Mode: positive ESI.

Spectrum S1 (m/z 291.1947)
291.1942 | 100 "C18H27O3+ (precursor)"
85.0648 | 35 "C5H9O+"
57.0703 | 33 "C4H9+"
273.1846 | 27 "C18H25O2+ (H2O lost)"
107.0856 | 21 "C8H11+ (C10H16O3 lost)"
81.0700 | 20 "C6H9+"
163.1116 | 20 "C11H15O+ (C7H12O2 lost)"
93.0700 | 20 "C7H9+ (C11H18O3 lost)"
207.1377 | 19 "C13H19O2+ (C5H8O lost)"
248.2006 | 19
121.1013 | 18 "C9H13+ (C9H14O3 lost)"
95.0856 | 16 "C7H11+ (C11H16O3 lost)"
109.1011 | 16 "C8H13+ (C10H14O3 lost)"
193.1225 | 15 "C12H17O2+ (C6H10O lost)"
95.0494 | 14 "C6H7O+ (C12H20O2 lost)"
137.0963 | 13 "C9H13O+ (C9H14O2 lost)"
67.0546 | 13 "C5H7+"
147.1171 | 13 "C11H15+ (C7H12O3 lost)"
Best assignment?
Composition C18H27O3+; not identified further. (p = 1.00). tR 234 s.

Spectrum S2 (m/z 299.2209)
281.2106 | 100 "C17H29O3+ (H2O lost)"
263.2003 | 50 "C17H27O2+ (2 H2O lost)"
151.1117 | 22 "C10H15O+ (C7H16O3 lost)"
89.0597 | 18
71.0858 | 18 "C5H11+"
99.0804 | 15 "C6H11O+"
95.0855 | 13 "C7H11+"
87.0441 | 13 "C4H7O2+"
109.1012 | 12 "C8H13+ (C9H18O4 lost)"
133.0859 | 10
137.0961 | 10 "C9H13O+ (C8H18O3 lost)"
67.0546 | 9 "C5H7+"
93.0699 | 9 "C7H9+"
282.2143 | 9
81.0700 | 7 "C6H9+"
283.1743 | 7
97.1012 | 6 "C7H13+"
107.0856 | 6 "C8H11+ (C9H20O4 lost)"
Which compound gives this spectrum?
C17H31O4+; most likely C17H30O4 as [M+H]+. No structure assigned. (p = 0.84). tR 235 s.

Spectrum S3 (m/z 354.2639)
103.0753 | 100 "C5H11O2+"
89.0597 | 18
59.0495 | 17 "C3H7O+"
73.0286 | 14 "C3H5O2+"
87.0441 | 10 "C4H7O2+"
133.0858 | 7
Identity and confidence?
Composition C20H36NO4+; not identified further. (p = 1.00). tR 241 s.

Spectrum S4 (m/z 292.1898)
178.0862 | 100 "C10H12NO2+ (C7H14O lost)"
292.1907 | 93 "C17H26NO3+ (precursor)"
122.0964 | 72 "C8H12N+ (C9H14O3 lost)"
274.1797 | 62 "C17H24NO2+ (H2O lost)"
160.0757 | 58 "C10H10NO+ (C7H16O2 lost)"
256.1694 | 30 "C17H22NO+ (2 H2O lost)"
99.0804 | 24 "C6H11O+ (C11H15NO2 lost)"
71.0858 | 21 "C5H11+"
158.0964 | 21 "C11H12N+ (C6H14O3 lost)"
246.1851 | 19 "C16H24NO+ (CH2O2 lost)"
183.1379 | 16 "C11H19O2+ (C6H7NO lost)"
132.0808 | 15 "C9H10N+ (C8H16O3 lost)"
211.1327 | 14 "C12H19O3+ (C5H7N lost)"
135.0803 | 11 "C9H11O+ (C8H15NO2 lost)"
81.0700 | 11 "C6H9+"
151.1120 | 11 "C10H15O+ (C7H11NO2 lost)"
134.0963 | 10 "C9H12N+ (C8H14O3 lost)"
93.0700 | 9 "C7H9+ (C10H17NO3 lost)"
What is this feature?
C17H26NO3+; most likely C17H25NO3 as [M+H]+. No structure assigned. (p = 0.81). tR 246 s.

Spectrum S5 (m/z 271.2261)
211.2056 | 100
95.0855 | 82 "C7H11+ (C9H20O3 lost)"
81.0700 | 63 "C6H9+ (C10H22O3 lost)"
69.0702 | 47 "C5H9+"
109.1011 | 41 "C8H13+ (C8H18O3 lost)"
203.1794 | 40
97.1012 | 32 "C7H13+ (C9H18O3 lost)"
83.0856 | 31 "C6H11+ (C10H20O3 lost)"
67.0546 | 30 "C5H7+"
123.1168 | 27 "C9H15+ (C7H16O3 lost)"
221.1900 | 25
239.2005 | 24
133.1012 | 22 "C10H13+ (C6H18O3 lost)"
121.1011 | 20 "C9H13+ (C7H18O3 lost)"
119.0855 | 19 "C9H11+ (C7H20O3 lost)"
111.1168 | 19 "C8H15+ (C8H16O3 lost)"
147.1168 | 18 "C11H15+ (C5H16O3 lost)"
217.1951 | 18 "C16H25+ (3 H2O lost)"
Which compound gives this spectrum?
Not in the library, but it fragments like FA 18:2;O offset by -26.0157 = -C2H2. 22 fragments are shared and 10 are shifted. That gives C16H30O3 ([M+H]+). The scaffold is a hypothesis. tR 247 s.

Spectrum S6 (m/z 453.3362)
453.3363 | 100 "C30H45O3+ (precursor)"
435.3260 | 20 "C30H43O2+ (H2O lost)"
107.0855 | 17 "C8H11+"
95.0855 | 16 "C7H11+"
81.0700 | 15 "C6H9+"
109.1012 | 15 "C8H13+"
121.1012 | 12 "C9H13+"
119.0856 | 11 "C9H11+"
133.1011 | 10 "C10H13+"
93.0699 | 10 "C7H9+"
105.0697 | 9 "C8H9+"
69.0701 | 8 "C5H9+"
147.1166 | 8 "C11H15+"
137.1326 | 8 "C10H17+"
83.0856 | 8 "C6H11+"
125.0961 | 7 "C8H13O+"
135.1168 | 7 "C10H15+"
123.1168 | 7 "C9H15+"
Identity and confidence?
Composition C30H45O3+; not identified further. (p = 1.00). tR 247 s.

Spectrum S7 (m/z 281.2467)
95.0855 | 100 "C7H11+ (C11H22O2 lost)"
69.0702 | 88 "C5H9+"
83.0856 | 86 "C6H11+ (C12H22O2 lost)"
81.0700 | 83 "C6H9+"
97.1012 | 72 "C7H13+ (C11H20O2 lost)"
71.0858 | 60 "C5H11+"
57.0703 | 58 "C4H9+"
109.1012 | 52 "C8H13+ (C10H20O2 lost)"
67.0546 | 42 "C5H7+"
55.0547 | 36 "C4H7+"
133.1010 | 35 "C10H13+ (C8H20O2 lost)"
107.0855 | 29 "C8H11+ (C10H22O2 lost)"
87.0441 | 29 "C4H7O2+ (C14H26 lost)"
93.0699 | 29 "C7H9+ (C11H24O2 lost)"
147.1168 | 29 "C11H15+ (C7H18O2 lost)"
123.1167 | 26 "C9H15+ (C9H18O2 lost)"
119.0855 | 26 "C9H11+ (C9H22O2 lost)"
111.1168 | 25 "C8H15+ (C10H18O2 lost)"
Identity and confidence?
Composition C18H33O2+; not identified further. (p = 1.00). tR 249 s.

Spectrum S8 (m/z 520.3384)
184.0733 | 100 "C5H15NO4P+"
104.1069 | 87 "C5H14NO+"
149.0597 | 40 "C9H9O2+"
163.0753 | 33 "C10H11O2+"
86.0964 | 19 "C5H12N+"
105.0334 | 13 "C7H5O+"
520.3397 | 11 "C26H51NO7P+ (precursor)"
59.0496 | 11 "C3H7O+"
89.0597 | 7
193.0859 | 6 "C11H13O3+"
124.9998 | 6 "C2H6O4P+"
60.0812 | 5 "C3H10N+"
502.3289 | 5 "C26H49NO6P+ (H2O lost)"
117.0909 | 4 "C6H13O2+"
133.0859 | 4
Which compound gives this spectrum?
[M+H]+ of LPC 18:2, C26H50NO7P (rule-based lipid annotation). The chain is known only by its carbons and double bonds. tR 249 s.

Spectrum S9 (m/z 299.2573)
89.0597 | 100
87.0441 | 77 "C4H7O2+"
133.0859 | 57
95.0854 | 50 "C7H11+"
81.0700 | 48 "C6H9+"
71.0859 | 40 "C5H11+"
57.0703 | 38 "C4H9+"
69.0702 | 34 "C5H9+"
83.0856 | 33 "C6H11+"
97.1012 | 30 "C7H13+"
109.1011 | 29 "C8H13+ (C10H22O3 lost)"
283.1746 | 28
123.1168 | 22 "C9H15+ (C9H20O3 lost)"
67.0546 | 20 "C5H7+"
133.1008 | 18 "C10H13+ (C8H22O3 lost)"
121.1014 | 16 "C9H13+ (C9H22O3 lost)"
111.1167 | 16 "C8H15+ (C10H20O3 lost)"
198.1494 | 15
What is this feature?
Composition C18H35O3+; not identified further. (p = 1.00). tR 249 s.

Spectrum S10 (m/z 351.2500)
351.2514 | 100 "C21H35O4+ (precursor)"
71.0858 | 55 "C5H11+"
179.1430 | 51 "C12H19O+ (C9H16O3 lost)"
87.0441 | 44 "C4H7O2+"
99.0805 | 41 "C6H11O+"
81.0700 | 40 "C6H9+"
95.0855 | 37 "C7H11+"
93.0700 | 35 "C7H9+"
107.0856 | 32 "C8H11+"
121.1013 | 29 "C9H13+"
135.1167 | 23 "C10H15+"
105.0697 | 23 "C8H9+"
151.1115 | 22 "C10H15O+"
123.0807 | 21 "C8H11O+"
277.2152 | 21 "C18H29O2+ (C3H6O2 lost)"
109.1012 | 20 "C8H13+"
67.0546 | 19 "C5H7+"
119.0858 | 18 "C9H11+"
Annotation?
Composition C21H35O4+; not identified further. (p = 1.00). tR 251 s.

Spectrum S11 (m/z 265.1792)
165.0910 | 100 "C10H13O2+ (C6H12O lost)"
265.1794 | 87 "C16H25O3+ (precursor)"
147.0804 | 42 "C10H11O+ (C6H14O2 lost)"
83.0492 | 36 "C5H7O+ (C11H18O2 lost)"
71.0858 | 19 "C5H11+ (C11H14O3 lost)"
83.0856 | 17 "C6H11+ (C10H14O3 lost)"
55.0547 | 16 "C4H7+"
99.0805 | 16 "C6H11O+ (C10H14O2 lost)"
109.0283 | 15 "C6H5O2+ (C10H20O lost)"
81.0700 | 14 "C6H9+ (C10H16O3 lost)"
87.0441 | 13 "C4H7O2+ (C12H18O lost)"
95.0855 | 13 "C7H11+ (C9H14O3 lost)"
119.0856 | 12 "C9H11+ (C7H14O3 lost)"
121.1010 | 12 "C9H13+ (C7H12O3 lost)"
135.0802 | 11 "C9H11O+ (C7H14O2 lost)"
247.1687 | 10 "C16H23O2+ (H2O lost)"
123.0436 | 9 "C7H7O2+ (C9H18O lost)"
93.0700 | 9 "C7H9+ (C9H16O3 lost)"
Annotation?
Composition C16H25O3+; not identified further. (p = 1.00). tR 251 s.

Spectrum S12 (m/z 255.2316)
57.0703 | 100 "C4H9+ (C12H22O2 lost)"
69.0702 | 97 "C5H9+ (C11H22O2 lost)"
83.0856 | 89 "C6H11+ (C10H20O2 lost)"
71.0858 | 83 "C5H11+ (C11H20O2 lost)"
95.0855 | 74 "C7H11+ (C9H20O2 lost)"
89.0597 | 74
135.1167 | 71 "C10H15+ (C6H16O2 lost)"
97.1012 | 68 "C7H13+ (C9H18O2 lost)"
219.2109 | 67 "C16H27+ (2 H2O lost)"
81.0701 | 67 "C6H9+ (C10H22O2 lost)"
121.1012 | 65 "C9H13+ (C7H18O2 lost)"
149.1325 | 58
87.0441 | 55 "C4H7O2+ (C12H24 lost)"
107.0855 | 53 "C8H11+ (C8H20O2 lost)"
109.1012 | 45 "C8H13+ (C8H18O2 lost)"
133.0860 | 45
97.0648 | 44 "C6H9O+ (C10H22O lost)"
93.0698 | 42 "C7H9+ (C9H22O2 lost)"
Which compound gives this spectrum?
Composition C16H31O2+; not identified further. Likely class: Fatty Acyls. (p = 1.00). tR 253 s.

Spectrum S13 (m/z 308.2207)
192.1383 | 100 "C12H18NO+ (C6H12O2 lost)"
290.2109 | 75 "C18H28NO2+ (H2O lost)"
71.0858 | 53 "C5H11+"
164.1071 | 48 "C10H14NO+ (C8H16O2 lost)"
151.0965 | 35
89.0598 | 35
99.0804 | 26 "C6H11O+"
107.0856 | 24 "C8H11+"
308.2221 | 22 "C18H30NO3+ (precursor)"
85.1013 | 22 "C6H13+"
57.0704 | 21 "C4H9+"
125.0961 | 18 "C8H13O+ (C10H17NO2 lost)"
81.0701 | 15 "C6H9+"
67.0546 | 15 "C5H7+"
93.0699 | 15 "C7H9+"
95.0855 | 14 "C7H11+"
87.0441 | 13 "C4H7O2+"
79.0544 | 11 "C6H7+"
Identity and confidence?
C18H30NO3+; most likely C18H29NO3 as [M+H]+. No structure assigned. (p = 0.91). tR 254 s.

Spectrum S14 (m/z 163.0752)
163.0754 | 100 "C10H11O2+ (precursor)"
119.0491 | 64 "C8H7O+ (C2H4O lost)"
105.0334 | 22 "C7H5O+ (C3H6O lost)"
117.0546 | 3
69.0338 | 3 "C4H5O+ (C6H6O lost)"
85.0284 | 3 "C4H5O2+ (C6H6 lost)"
What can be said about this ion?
Composition C10H11O2+; not identified further. (p = 1.00). tR 255 s.

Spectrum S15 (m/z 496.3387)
184.0733 | 100 "C5H15NO4P+"
104.1070 | 90 "C5H14NO+"
86.0965 | 18 "C5H12N+"
496.3398 | 13 "C24H51NO7P+ (precursor)"
124.9998 | 7 "C2H6O4P+"
478.3289 | 6 "C24H49NO6P+ (H2O lost)"
60.0812 | 6 "C3H10N+"
Annotation?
lysophosphatidylcholine; LPC 16:0; C24H50NO7P; [M+H]+. tR 257 s.

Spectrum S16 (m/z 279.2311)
81.0700 | 100 "C6H9+ (C12H22O2 lost)"
95.0855 | 92 "C7H11+ (C11H20O2 lost)"
67.0546 | 59 "C5H7+"
109.1012 | 52 "C8H13+ (C10H18O2 lost)"
121.1011 | 49 "C9H13+ (C9H18O2 lost)"
93.0699 | 48 "C7H9+ (C11H22O2 lost)"
107.0855 | 40 "C8H11+ (C10H20O2 lost)"
260.2007 | 33
135.1168 | 30 "C10H15+ (C8H16O2 lost)"
71.0858 | 29 "C5H11+"
99.0805 | 29 "C6H11O+ (C12H20O lost)"
279.2322 | 29 "C18H31O2+ (precursor)"
123.1167 | 26 "C9H15+ (C9H16O2 lost)"
69.0702 | 25 "C5H9+"
119.0853 | 24 "C9H11+ (C9H20O2 lost)"
149.0957 | 21 "C10H13O+ (C8H18O lost)"
147.1168 | 21 "C11H15+ (C7H16O2 lost)"
149.0232 | 20
Best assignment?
Composition C18H31O2+; not identified further. Likely class: Fatty Acyls. (p = 1.00). tR 258 s.

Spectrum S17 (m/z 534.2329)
149.0597 | 100 "C9H9O2+"
193.0859 | 19 "C11H13O3+"
105.0335 | 12 "C7H5O+"
150.0631 | 4
113.0596 | 4 "C6H9O2+"
Which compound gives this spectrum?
C27H36NO10+; most likely C27H32O10 as [M+NH4]+. No structure assigned. Likely class: Benzene and substituted derivatives. (p = 0.97). tR 259 s.
Candidates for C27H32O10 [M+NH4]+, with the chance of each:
  O=C(CCCC(=O)OCCOCCOC(=O)c1ccccc1)OCCOCCOC(=O)c1ccccc1 (in silico), p=20%
  not listed, p=80%

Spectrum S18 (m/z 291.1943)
291.1938 | 100 "C18H27O3+ (precursor)"
165.0911 | 84 "C10H13O2+ (C8H14O lost)"
107.0856 | 29 "C8H11+ (C10H16O3 lost)"
67.0546 | 29 "C5H7+"
245.1888 | 23 "C17H25O+ (CH2O2 lost)"
93.0699 | 23 "C7H9+ (C11H18O3 lost)"
71.0858 | 21 "C5H11+"
135.0801 | 21 "C9H11O+ (C9H16O2 lost)"
109.1011 | 19 "C8H13+ (C10H14O3 lost)"
89.0598 | 18
171.1016 | 18 "C9H15O3+ (C9H12 lost)"
81.0701 | 18 "C6H9+"
111.0805 | 17 "C7H11O+ (C11H16O2 lost)"
193.1224 | 17 "C12H17O2+ (C6H10O lost)"
151.1119 | 16 "C10H15O+ (C8H12O2 lost)"
79.0544 | 15 "C6H7+"
147.1170 | 14 "C11H15+ (C7H12O3 lost)"
95.0855 | 13 "C7H11+ (C11H16O3 lost)"
Identity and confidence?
Composition C18H27O3+; not identified further. May be an in-source fragment. (p = 0.98). tR 259 s.

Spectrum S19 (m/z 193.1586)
193.1586 | 100 "C13H21O+ (precursor)"
135.1168 | 97 "C10H15+ (C3H6O lost)"
175.1481 | 72 "C13H19+ (H2O lost)"
109.0648 | 59 "C7H9O+ (C6H12 lost)"
93.0699 | 51 "C7H9+ (C6H12O lost)"
135.0440 | 48
69.0702 | 42 "C5H9+ (C8H12O lost)"
87.0441 | 37
119.0855 | 37 "C9H11+ (C4H10O lost)"
133.1012 | 34 "C10H13+ (C3H8O lost)"
107.0854 | 32 "C8H11+ (C5H10O lost)"
109.1011 | 31 "C8H13+ (C5H8O lost)"
123.1168 | 26 "C9H15+ (C4H6O lost)"
95.0855 | 23 "C7H11+ (C6H10O lost)"
81.0700 | 22 "C6H9+ (C7H12O lost)"
137.0961 | 17 "C9H13O+ (C4H8 lost)"
105.0699 | 17 "C8H9+ (C5H12O lost)"
99.0804 | 16 "C6H11O+ (C7H10 lost)"
What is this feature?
Composition C13H21O+; not identified further. (p = 1.00). tR 260 s.
Candidates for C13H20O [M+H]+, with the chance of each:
  Ionone, CC(=O)C=CC1C(C)=CCCC1(C)C, p=38%
  pseudoionone, CC(=O)C=CC=C(C)CCC=C(C)C, p=15%
  not listed, p=47%

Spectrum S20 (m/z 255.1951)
97.0648 | 100 "C6H9O+ (C9H18O2 lost)"
87.0441 | 78 "C4H7O2+ (C11H20O lost)"
69.0702 | 63 "C5H9+ (C10H18O3 lost)"
57.0703 | 58 "C4H9+ (C11H18O3 lost)"
83.0856 | 53 "C6H11+ (C9H16O3 lost)"
113.0597 | 52 "C6H9O2+ (C9H18O lost)"
125.0597 | 47 "C7H9O2+ (C8H18O lost)"
89.0597 | 47
81.0700 | 46 "C6H9+ (C9H18O3 lost)"
71.0858 | 46 "C5H11+ (C10H16O3 lost)"
95.0855 | 46 "C7H11+ (C8H16O3 lost)"
97.1011 | 42 "C7H13+ (C8H14O3 lost)"
135.1168 | 40 "C10H15+ (C5H12O3 lost)"
121.1011 | 38 "C9H13+ (C6H14O3 lost)"
107.0854 | 36 "C8H11+ (C7H16O3 lost)"
149.1326 | 36 "C11H17+ (C4H10O3 lost)"
219.2108 | 33
109.1012 | 33 "C8H13+ (C7H14O3 lost)"
What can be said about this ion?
Level 3: related to FA 14:1, with +CO (+27.9949 Da). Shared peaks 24, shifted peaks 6. So [M+H]+ of C15H26O3. The formula is firmer than the structure. tR 260 s.

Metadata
Source given for the study: environmental samples
MS platform: Q Exactive
Preparation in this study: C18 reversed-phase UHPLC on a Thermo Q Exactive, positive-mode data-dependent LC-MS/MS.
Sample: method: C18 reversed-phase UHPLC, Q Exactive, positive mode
Study: EMP 500 Metabolomics
Accession: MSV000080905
